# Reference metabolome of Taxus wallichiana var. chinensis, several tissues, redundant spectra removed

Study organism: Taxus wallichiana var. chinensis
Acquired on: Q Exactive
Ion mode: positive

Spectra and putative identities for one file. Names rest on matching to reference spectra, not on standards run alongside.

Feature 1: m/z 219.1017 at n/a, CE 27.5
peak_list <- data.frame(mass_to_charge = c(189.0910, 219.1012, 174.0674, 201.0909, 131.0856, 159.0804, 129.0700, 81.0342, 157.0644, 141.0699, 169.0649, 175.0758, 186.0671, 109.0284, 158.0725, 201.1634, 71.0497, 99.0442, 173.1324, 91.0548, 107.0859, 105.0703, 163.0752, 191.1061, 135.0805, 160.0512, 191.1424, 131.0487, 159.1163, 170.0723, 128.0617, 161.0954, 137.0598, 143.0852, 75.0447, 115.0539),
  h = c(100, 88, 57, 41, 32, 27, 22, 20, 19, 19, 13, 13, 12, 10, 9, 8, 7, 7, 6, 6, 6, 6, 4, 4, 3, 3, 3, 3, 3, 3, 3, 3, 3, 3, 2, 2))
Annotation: Composition C13H15O3+; not identified further. (p = 1.00)

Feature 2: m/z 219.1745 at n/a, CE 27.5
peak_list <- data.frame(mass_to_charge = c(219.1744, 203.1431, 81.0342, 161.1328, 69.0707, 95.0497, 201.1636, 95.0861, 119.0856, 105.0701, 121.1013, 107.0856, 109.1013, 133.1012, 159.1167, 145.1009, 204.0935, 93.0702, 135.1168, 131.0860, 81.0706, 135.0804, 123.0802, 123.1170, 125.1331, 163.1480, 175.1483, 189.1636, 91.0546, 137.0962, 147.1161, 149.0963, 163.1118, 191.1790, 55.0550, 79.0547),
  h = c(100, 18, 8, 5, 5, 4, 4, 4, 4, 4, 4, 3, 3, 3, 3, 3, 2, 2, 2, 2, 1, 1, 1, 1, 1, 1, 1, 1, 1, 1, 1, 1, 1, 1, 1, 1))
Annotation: Composition C15H23O+; not identified further. (p = 1.00)

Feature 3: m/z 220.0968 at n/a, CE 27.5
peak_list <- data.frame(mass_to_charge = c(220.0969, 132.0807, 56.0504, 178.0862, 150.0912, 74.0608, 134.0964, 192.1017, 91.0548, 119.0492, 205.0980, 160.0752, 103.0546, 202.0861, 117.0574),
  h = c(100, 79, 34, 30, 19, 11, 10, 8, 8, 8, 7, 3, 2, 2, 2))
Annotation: Composition C12H14NO3+; not identified further. (p = 1.00)

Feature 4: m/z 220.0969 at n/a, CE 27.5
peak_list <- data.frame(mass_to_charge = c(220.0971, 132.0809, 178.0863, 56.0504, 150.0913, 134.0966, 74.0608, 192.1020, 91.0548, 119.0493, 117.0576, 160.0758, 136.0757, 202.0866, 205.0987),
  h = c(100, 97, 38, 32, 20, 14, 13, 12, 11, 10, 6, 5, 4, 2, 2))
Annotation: Composition C12H14NO3+; not identified further. (p = 1.00)

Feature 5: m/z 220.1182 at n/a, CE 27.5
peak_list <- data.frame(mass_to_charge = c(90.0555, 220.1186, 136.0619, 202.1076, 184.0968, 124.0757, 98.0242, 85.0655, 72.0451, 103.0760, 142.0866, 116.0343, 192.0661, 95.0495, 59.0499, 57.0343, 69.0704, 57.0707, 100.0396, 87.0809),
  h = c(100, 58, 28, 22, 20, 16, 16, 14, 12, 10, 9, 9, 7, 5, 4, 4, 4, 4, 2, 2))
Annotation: pantothenic acid, C9H17NO5, [M+H]+, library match (level 2). SMILES O=C(NCCC(=O)O)C(O)C(C)(C)CO. (Organic oxygen compounds > Organooxygen compounds)

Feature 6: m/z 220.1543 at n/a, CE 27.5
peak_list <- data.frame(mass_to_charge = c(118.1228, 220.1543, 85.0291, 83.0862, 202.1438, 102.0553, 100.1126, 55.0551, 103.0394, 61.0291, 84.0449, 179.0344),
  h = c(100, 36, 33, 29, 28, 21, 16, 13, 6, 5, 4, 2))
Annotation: Ion C10H22NO4+, likely [M+H]+ of C10H21NO4; structure open. (p = 0.99)

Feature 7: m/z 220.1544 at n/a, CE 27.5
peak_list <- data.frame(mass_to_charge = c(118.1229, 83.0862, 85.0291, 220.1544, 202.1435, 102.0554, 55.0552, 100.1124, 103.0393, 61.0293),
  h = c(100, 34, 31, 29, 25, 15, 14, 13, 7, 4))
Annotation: Ion C10H22NO4+, likely [M+H]+ of C10H21NO4; structure open. (p = 0.99)

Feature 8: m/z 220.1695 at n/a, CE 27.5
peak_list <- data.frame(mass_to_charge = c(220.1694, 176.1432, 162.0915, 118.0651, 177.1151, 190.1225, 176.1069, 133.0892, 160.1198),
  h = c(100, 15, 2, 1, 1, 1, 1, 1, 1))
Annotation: Ion C14H22NO+, likely [M+H]+ of C14H21NO; structure open. (p = 0.97).
Structure candidates for C14H21NO [M+H]+, most likely first: 0.14 4-(4-butylphenyl)morpholine, CCCCc1ccc(N2CCOCC2)cc1; 0.05 4-[4-(2-methylpropyl)phenyl]morpholine, CC(C)Cc1ccc(N2CCOCC2)cc1; 0.04 4-[3-(2-methylpropyl)phenyl]morpholine, CC(C)Cc1cccc(N2CCOCC2)c1; 0.77 none of these

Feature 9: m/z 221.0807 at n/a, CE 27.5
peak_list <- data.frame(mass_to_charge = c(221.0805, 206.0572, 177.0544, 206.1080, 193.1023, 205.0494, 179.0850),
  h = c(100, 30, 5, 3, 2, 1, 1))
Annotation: Composition C12H13O4+; not identified further. Class: Benzopyrans. (p = 0.99)

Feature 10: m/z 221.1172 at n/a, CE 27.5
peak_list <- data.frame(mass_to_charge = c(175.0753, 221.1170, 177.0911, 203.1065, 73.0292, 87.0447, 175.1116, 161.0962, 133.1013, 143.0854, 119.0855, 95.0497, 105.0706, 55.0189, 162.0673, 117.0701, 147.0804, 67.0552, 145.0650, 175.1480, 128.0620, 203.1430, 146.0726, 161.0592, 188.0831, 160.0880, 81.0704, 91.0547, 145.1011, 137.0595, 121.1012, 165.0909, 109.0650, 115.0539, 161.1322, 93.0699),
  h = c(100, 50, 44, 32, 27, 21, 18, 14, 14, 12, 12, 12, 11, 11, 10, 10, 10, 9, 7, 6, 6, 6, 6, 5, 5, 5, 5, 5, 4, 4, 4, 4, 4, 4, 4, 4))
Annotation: Composition C13H17O3+; not identified further. (p = 1.00)

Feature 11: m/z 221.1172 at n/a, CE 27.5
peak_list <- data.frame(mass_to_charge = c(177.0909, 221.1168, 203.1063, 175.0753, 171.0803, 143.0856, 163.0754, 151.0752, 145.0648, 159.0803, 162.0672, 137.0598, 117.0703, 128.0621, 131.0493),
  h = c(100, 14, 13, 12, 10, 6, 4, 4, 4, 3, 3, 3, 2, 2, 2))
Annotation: Composition C13H17O3+; not identified further. (p = 1.00)

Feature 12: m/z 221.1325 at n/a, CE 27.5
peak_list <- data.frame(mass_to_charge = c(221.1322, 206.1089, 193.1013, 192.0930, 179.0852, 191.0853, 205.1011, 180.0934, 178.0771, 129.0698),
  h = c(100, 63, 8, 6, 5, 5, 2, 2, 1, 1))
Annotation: Composition C17H17+; not identified further. (p = 0.99)

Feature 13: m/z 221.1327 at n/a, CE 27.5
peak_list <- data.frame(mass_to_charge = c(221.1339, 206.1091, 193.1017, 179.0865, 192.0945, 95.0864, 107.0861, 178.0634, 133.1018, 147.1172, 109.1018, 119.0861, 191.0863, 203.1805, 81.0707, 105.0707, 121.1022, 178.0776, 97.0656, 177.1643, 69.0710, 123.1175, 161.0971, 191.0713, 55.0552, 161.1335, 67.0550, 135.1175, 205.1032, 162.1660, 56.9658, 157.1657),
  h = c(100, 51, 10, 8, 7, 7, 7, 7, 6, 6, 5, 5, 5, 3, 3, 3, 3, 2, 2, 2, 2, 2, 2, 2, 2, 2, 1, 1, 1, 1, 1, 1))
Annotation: Composition C17H17+; not identified further. (p = 0.99)

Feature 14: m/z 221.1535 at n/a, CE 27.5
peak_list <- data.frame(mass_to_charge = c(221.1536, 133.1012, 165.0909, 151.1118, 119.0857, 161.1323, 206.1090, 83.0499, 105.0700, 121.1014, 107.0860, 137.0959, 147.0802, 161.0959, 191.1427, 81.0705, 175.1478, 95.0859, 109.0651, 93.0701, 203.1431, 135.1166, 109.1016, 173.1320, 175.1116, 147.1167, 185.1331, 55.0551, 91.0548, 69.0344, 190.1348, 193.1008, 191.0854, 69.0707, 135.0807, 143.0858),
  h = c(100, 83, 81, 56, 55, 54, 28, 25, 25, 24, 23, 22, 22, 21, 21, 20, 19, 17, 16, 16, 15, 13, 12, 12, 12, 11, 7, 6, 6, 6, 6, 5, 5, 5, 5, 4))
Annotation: Composition C14H21O2+; not identified further. (p = 1.00)

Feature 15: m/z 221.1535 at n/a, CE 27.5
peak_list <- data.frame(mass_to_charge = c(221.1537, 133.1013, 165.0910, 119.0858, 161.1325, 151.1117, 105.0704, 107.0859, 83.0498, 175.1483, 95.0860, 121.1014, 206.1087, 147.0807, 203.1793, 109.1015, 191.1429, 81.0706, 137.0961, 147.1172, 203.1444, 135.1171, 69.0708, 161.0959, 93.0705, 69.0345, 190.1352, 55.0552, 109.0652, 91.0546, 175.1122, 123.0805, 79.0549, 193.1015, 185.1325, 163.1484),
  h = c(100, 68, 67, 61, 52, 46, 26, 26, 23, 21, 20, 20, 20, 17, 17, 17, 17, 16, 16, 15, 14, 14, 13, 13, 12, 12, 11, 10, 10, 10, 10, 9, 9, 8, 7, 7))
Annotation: Composition C14H21O2+; not identified further. (p = 1.00)

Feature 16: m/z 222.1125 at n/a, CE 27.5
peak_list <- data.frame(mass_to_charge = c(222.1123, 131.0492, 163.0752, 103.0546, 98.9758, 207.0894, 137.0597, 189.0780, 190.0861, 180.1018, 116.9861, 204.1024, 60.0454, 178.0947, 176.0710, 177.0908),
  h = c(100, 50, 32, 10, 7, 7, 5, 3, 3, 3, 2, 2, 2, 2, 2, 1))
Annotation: Ion C12H16NO3+, likely [M+H]+ of C12H15NO3; structure open. (p = 0.86).
Structure candidates for C12H15NO3 [M+H]+, most likely first: 0.48 N-[3-(4-hydroxy-3-methoxyphenyl)prop-2-enyl]acetamide, COc1cc(C=CCNC(C)=O)ccc1O; 0.04 N-[3-(3-hydroxy-4-methoxyphenyl)prop-2-enyl]acetamide, COc1ccc(C=CCNC(C)=O)cc1O; 0.48 none of these

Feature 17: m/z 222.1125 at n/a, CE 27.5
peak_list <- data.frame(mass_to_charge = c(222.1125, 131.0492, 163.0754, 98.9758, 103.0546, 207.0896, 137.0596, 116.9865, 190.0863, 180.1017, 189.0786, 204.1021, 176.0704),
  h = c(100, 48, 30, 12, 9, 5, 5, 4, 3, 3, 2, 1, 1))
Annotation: Ion C12H16NO3+, likely [M+H]+ of C12H15NO3; structure open. (p = 0.86).
Structure candidates for C12H15NO3 [M+H]+, most likely first: 0.48 N-[3-(4-hydroxy-3-methoxyphenyl)prop-2-enyl]acetamide, COc1cc(C=CCNC(C)=O)ccc1O; 0.04 N-[3-(3-hydroxy-4-methoxyphenyl)prop-2-enyl]acetamide, COc1ccc(C=CCNC(C)=O)cc1O; 0.48 none of these

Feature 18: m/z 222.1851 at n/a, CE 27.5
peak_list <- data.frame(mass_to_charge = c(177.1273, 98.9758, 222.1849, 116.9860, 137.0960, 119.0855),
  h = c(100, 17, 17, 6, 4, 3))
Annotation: Composition C14H24NO+; not identified further. (p = 0.99)
